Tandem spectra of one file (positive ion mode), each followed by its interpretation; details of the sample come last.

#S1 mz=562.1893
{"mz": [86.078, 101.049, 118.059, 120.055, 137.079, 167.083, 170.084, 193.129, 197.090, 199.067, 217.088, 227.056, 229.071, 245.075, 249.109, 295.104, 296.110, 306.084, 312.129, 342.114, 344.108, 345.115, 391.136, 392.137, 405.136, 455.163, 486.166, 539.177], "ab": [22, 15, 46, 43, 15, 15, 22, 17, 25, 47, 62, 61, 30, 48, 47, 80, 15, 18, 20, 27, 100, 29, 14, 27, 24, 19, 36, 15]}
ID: Unknown. Retention time: 3.5 min.

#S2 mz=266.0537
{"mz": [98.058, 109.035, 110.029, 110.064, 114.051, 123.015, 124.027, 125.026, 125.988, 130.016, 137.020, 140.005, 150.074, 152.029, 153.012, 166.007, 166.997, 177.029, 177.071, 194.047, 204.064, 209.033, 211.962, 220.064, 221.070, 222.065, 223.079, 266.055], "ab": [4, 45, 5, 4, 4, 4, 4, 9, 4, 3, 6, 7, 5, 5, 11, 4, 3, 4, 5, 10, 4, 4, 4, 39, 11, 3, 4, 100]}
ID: Not annotated. Retention time: 3.0 min.

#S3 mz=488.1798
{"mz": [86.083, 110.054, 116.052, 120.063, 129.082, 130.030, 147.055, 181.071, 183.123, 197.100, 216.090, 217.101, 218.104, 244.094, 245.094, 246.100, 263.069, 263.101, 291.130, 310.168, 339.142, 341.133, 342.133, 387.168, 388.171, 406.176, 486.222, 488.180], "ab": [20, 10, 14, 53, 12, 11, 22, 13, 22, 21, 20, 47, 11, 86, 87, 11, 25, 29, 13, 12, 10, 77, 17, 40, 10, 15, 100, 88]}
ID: Not annotated. Retention time: 2.1 min.

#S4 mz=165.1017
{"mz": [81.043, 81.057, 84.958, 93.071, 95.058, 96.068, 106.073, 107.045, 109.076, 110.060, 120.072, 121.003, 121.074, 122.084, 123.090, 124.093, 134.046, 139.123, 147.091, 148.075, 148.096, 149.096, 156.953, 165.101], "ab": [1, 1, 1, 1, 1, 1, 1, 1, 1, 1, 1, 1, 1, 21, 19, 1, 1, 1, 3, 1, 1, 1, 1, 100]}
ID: C9H13N2O+; most likely C9H12N2O as [M+H]+. No structure assigned. Confidence 0.97. Retention time: 1.9 min.
Annotated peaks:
123.090 = C7H11N2+ (C2H2O lost)
147.091 = C9H11N2+ (H2O lost)
148.075 = C9H10NO+ (NH3 lost)
165.101 = C9H13N2O+ precursor

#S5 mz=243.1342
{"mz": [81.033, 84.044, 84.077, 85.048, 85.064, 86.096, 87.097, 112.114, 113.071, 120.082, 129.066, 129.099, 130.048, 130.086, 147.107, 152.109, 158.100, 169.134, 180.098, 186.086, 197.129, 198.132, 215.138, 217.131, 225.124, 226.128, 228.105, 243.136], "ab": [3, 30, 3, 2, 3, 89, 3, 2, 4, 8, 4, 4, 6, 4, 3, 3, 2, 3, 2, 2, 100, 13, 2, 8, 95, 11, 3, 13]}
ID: The ion is C11H19N2O4+. Likely class: Carboxylic acids and derivatives. Confidence 1.00. Retention time: 1.9 min.
Annotated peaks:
84.044 = C4H6NO+
86.096 = C5H12N+
120.082 = C8H10N+
130.086 = C6H12NO2+
197.129 = C10H17N2O2+ (CH2O2 lost)
225.124 = C11H17N2O3+ (H2O lost)
243.136 = C11H19N2O4+ precursor

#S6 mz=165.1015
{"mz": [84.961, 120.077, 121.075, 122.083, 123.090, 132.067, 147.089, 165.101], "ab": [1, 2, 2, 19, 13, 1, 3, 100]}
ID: C9H13N2O+; most likely C9H12N2O as [M+H]+. No structure assigned. Likely class: Diazines. Confidence 1.00. Retention time: 1.9 min.
Annotated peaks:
121.075 = C7H9N2+ (C2H4O lost)
123.090 = C7H11N2+ (C2H2O lost)
165.101 = C9H13N2O+ precursor

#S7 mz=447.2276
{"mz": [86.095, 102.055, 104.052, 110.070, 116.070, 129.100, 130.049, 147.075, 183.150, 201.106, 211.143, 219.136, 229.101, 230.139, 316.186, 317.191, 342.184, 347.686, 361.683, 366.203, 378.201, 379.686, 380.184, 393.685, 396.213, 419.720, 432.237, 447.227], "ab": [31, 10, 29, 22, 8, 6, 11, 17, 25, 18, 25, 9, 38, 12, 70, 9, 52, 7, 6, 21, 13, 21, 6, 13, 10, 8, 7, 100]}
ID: C19H35N4O6S+; most likely C19H34N4O6S as [M+H]+. No structure assigned. Confidence 0.96. Retention time: 1.9 min.
Structure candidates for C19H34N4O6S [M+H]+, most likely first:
CSCCC(N)C(=O)N1CCCC1C(=O)NC(CC(C)C)C(=O)NC(CO)C(=O)O (in silico) 0.08
CCC(C)C(NC(=O)C1CCCN1C(=O)C(N)CCSC)C(=O)NC(CO)C(=O)O (in silico) 0.07
not listed 0.85
Annotated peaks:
86.095 = C5H12N+
102.055 = C4H8NO2+
104.052 = C4H10NS+
110.070 = C5H8N3+
116.070 = C5H10NO2+
129.100 = C6H13N2O+
130.049 = C5H8NO3+
147.075 = C5H11N2O3+
183.150 = C10H19N2O+
201.106 = C9H17N2OS+
211.143 = C11H19N2O2+
230.139 = C11H20NO4+
342.184 = C16H28N3O3S+
378.201 = C19H28N3O5+ (H7NOS lost)
380.184 = C15H30N3O6S+ (C4H5N lost)
447.227 = C19H35N4O6S+ precursor

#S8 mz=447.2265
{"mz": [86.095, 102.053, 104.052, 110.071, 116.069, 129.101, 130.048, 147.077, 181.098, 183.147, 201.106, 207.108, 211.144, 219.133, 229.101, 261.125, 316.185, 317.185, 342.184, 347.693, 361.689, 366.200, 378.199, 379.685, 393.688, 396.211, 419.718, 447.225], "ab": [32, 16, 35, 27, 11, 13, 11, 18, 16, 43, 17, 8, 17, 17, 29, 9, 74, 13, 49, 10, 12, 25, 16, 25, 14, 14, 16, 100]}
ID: C19H35N4O6S+; most likely C19H34N4O6S as [M+H]+. No structure assigned. Confidence 0.97. Retention time: 1.9 min.
Structure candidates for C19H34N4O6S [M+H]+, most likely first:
CSCCC(N)C(=O)N1CCCC1C(=O)NC(CC(C)C)C(=O)NC(CO)C(=O)O (in silico) 0.08
CCC(C)C(NC(=O)C1CCCN1C(=O)C(N)CCSC)C(=O)NC(CO)C(=O)O (in silico) 0.07
not listed 0.85
Annotated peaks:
86.095 = C5H12N+
104.052 = C4H10NS+
110.071 = C5H8N3+
129.101 = C6H13N2O+
147.077 = C5H11N2O3+
181.098 = C9H13N2O2+
183.147 = C10H19N2O+
201.106 = C9H17N2OS+
207.108 = C6H15N4O4+
211.144 = C11H19N2O2+
219.133 = C9H19N2O4+
261.125 = C11H21N2O3S+
366.200 = C18H28N3O5+ (CH7NOS lost)
378.199 = C19H28N3O5+ (H7NOS lost)
447.225 = C19H35N4O6S+ precursor

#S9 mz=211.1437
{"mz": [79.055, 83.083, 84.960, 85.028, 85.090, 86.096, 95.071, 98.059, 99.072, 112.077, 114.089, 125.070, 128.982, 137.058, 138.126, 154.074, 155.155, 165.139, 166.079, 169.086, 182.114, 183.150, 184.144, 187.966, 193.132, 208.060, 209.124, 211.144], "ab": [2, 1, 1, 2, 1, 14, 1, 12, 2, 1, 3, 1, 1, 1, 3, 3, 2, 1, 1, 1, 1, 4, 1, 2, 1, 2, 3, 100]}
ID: C11H19N2O2+; most likely C11H18N2O2 as [M+H]+. No structure assigned. Likely class: Carboxylic acids and derivatives. Confidence 1.00. Retention time: 4.3 min.
Structure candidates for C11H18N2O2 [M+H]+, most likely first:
Cyclo(proline-leucine), CC(C)CC1NC(=O)C2CCCN2C1=O 0.44
CC(C)CC1C(=O)NC2CCCN2C1=O 0.06
CCCCC1NC(=O)C2CCCN2C1=O 0.06
not listed 0.44
Annotated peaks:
79.055 = C6H7+
85.028 = C4H5O2+
86.096 = C5H12N+
98.059 = C5H8NO+
112.077 = C6H10NO+ (C5H9NO lost)
125.070 = C6H9N2O+ (C5H10O lost)
137.058 = C8H9O2+ (C3H10N2 lost)
138.126 = C9H16N+ (C2H3NO2 lost)
155.155 = C9H19N2+ (C2O2 lost)
165.139 = C10H17N2+ (CH2O2 lost)
183.150 = C10H19N2O+ (CO lost)
193.132 = C11H17N2O+ (H2O lost)
211.144 = C11H19N2O2+ precursor

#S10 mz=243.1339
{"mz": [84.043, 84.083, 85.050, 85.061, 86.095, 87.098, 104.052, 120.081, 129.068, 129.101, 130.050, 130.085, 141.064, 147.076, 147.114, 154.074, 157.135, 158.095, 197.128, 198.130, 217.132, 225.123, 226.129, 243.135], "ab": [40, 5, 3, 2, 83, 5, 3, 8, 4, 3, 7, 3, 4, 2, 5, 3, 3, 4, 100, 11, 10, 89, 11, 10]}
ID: The ion is C11H19N2O4+. Likely class: Carboxylic acids and derivatives. Confidence 1.00. Retention time: 2.0 min.
Annotated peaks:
84.043 = C4H6NO+
86.095 = C5H12N+
120.081 = C8H10N+
130.050 = C5H8NO3+
147.114 = C6H15N2O2+ (C5H4O2 lost)
197.128 = C10H17N2O2+ (CH2O2 lost)
225.123 = C11H17N2O3+ (H2O lost)
243.135 = C11H19N2O4+ precursor

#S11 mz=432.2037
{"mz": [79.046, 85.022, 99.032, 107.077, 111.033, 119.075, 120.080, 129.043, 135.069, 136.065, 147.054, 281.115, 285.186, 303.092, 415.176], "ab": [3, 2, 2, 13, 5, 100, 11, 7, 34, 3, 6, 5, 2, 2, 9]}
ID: Unassigned. Retention time: 3.9 min.

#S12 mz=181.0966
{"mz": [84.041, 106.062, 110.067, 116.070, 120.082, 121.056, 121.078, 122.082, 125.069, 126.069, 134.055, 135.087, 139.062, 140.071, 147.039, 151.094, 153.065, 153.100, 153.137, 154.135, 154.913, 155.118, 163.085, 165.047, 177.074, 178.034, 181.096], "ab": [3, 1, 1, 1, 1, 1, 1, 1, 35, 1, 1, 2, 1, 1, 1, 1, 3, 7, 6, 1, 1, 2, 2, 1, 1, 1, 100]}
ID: The ion is C9H13N2O2+. Confidence 1.00. Retention time: 1.9 min.
Annotated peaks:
125.069 = C6H9N2O+ (C3H4O lost)
153.065 = C7H9N2O2+ (C2H4 lost)
153.100 = C8H13N2O+ (CO lost)
163.085 = C9H11N2O+ (H2O lost)
181.096 = C9H13N2O2+ precursor

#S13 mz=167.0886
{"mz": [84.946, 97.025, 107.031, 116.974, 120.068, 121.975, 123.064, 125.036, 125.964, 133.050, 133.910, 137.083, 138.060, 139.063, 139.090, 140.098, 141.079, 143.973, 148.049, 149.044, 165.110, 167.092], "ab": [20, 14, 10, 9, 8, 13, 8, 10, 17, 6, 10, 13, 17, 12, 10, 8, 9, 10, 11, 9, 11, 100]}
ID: Unassigned. Retention time: 3.6 min.

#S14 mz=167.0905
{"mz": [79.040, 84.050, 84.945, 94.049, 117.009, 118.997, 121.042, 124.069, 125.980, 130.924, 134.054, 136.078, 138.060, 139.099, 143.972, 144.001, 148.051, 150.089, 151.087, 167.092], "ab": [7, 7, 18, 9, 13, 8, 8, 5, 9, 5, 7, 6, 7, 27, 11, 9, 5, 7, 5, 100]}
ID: Unassigned. Retention time: 3.7 min.

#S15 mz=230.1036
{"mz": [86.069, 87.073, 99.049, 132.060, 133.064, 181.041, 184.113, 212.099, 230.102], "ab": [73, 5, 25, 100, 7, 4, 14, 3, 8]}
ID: Unknown. Retention time: 3.2 min.

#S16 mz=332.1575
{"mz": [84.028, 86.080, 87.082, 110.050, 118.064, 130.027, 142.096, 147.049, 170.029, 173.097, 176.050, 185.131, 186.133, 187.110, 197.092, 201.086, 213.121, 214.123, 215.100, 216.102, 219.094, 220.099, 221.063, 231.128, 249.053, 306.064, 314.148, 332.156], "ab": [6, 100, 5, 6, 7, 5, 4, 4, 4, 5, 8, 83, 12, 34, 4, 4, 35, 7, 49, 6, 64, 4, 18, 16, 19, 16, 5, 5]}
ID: No annotation. Retention time: 2.2 min.

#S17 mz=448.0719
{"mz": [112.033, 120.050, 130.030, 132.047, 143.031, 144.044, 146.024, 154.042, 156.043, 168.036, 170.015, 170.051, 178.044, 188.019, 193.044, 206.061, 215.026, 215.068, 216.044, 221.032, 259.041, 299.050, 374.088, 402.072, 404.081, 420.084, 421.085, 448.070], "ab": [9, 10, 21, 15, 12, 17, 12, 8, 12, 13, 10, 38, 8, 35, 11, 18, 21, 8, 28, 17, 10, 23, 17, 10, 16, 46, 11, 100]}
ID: Not annotated. Retention time: 3.4 min.

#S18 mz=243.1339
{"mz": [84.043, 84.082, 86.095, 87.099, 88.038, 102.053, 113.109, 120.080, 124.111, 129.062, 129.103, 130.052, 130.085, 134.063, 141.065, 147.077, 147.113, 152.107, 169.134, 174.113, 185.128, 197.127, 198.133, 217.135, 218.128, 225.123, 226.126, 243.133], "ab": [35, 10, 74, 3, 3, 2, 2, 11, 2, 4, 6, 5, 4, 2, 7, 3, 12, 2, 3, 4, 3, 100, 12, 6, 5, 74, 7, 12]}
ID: The ion is C11H19N2O4+. Likely class: Carboxylic acids and derivatives. Confidence 1.00. Retention time: 1.9 min.
Annotated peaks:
84.043 = C4H6NO+
84.082 = C5H10N+
86.095 = C5H12N+
120.080 = C8H10N+
129.103 = C6H13N2O+
130.085 = C6H12NO2+
141.065 = C6H9N2O2+
147.113 = C6H15N2O2+ (C5H4O2 lost)
197.127 = C10H17N2O2+ (CH2O2 lost)
225.123 = C11H17N2O3+ (H2O lost)
243.133 = C11H19N2O4+ precursor

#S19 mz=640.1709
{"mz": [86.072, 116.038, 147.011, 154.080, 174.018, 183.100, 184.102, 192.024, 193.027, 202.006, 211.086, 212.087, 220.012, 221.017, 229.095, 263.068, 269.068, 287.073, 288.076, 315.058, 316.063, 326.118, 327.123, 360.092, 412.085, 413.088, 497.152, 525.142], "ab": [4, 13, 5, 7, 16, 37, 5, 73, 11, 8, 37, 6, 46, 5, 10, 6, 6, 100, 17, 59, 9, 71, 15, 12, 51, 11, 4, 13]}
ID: No annotation. Retention time: 3.3 min.

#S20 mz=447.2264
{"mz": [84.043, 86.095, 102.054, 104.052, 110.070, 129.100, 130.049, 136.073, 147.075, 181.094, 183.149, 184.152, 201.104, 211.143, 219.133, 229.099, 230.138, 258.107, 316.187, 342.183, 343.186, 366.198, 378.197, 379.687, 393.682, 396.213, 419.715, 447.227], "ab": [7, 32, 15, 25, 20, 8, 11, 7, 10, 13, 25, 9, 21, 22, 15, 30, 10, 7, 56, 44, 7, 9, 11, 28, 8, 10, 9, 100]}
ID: C19H35N4O6S+; most likely C19H34N4O6S as [M+H]+. No structure assigned. Confidence 0.97. Retention time: 1.9 min.
Structure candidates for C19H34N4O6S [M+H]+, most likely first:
CSCCC(N)C(=O)N1CCCC1C(=O)NC(CC(C)C)C(=O)NC(CO)C(=O)O (in silico) 0.08
CCC(C)C(NC(=O)C1CCCN1C(=O)C(N)CCSC)C(=O)NC(CO)C(=O)O (in silico) 0.07
not listed 0.85
Annotated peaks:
84.043 = C4H6NO+
86.095 = C5H12N+
102.054 = C4H8NO2+
104.052 = C4H10NS+
110.070 = C5H8N3+
129.100 = C6H13N2O+
130.049 = C5H8NO3+
147.075 = C5H11N2O3+
183.149 = C10H19N2O+
201.104 = C9H17N2OS+
211.143 = C11H19N2O2+
219.133 = C9H19N2O4+
230.138 = C11H20NO4+
258.107 = C10H16N3O5+
316.187 = C14H26N3O5+
366.198 = C18H28N3O5+ (CH7NOS lost)
378.197 = C17H32NO6S+ (C2H3N3 lost)
447.227 = C19H35N4O6S+ precursor

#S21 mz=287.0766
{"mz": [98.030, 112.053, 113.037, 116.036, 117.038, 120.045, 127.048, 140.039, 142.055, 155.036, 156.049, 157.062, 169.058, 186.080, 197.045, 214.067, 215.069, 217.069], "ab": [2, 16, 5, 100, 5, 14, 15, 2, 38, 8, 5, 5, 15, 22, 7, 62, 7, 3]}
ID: Unassigned. Retention time: 2.2 min.

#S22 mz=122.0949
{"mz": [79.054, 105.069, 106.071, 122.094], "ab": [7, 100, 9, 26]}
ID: The ion is C8H12N+. Likely class: Benzene and substituted derivatives. Confidence 1.00. Retention time: 4.5 min.
Annotated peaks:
79.054 = C6H7+ (C2H5N lost)
105.069 = C8H9+ (NH3 lost)

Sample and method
Sample origin: Escherichia coli
Instrument: maXis 4G
Study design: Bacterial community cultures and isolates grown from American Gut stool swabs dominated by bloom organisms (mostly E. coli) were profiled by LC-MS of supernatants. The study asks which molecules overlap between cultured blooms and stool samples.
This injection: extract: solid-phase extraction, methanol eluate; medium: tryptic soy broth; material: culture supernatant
Title: AMG Bloom Attack
Accession: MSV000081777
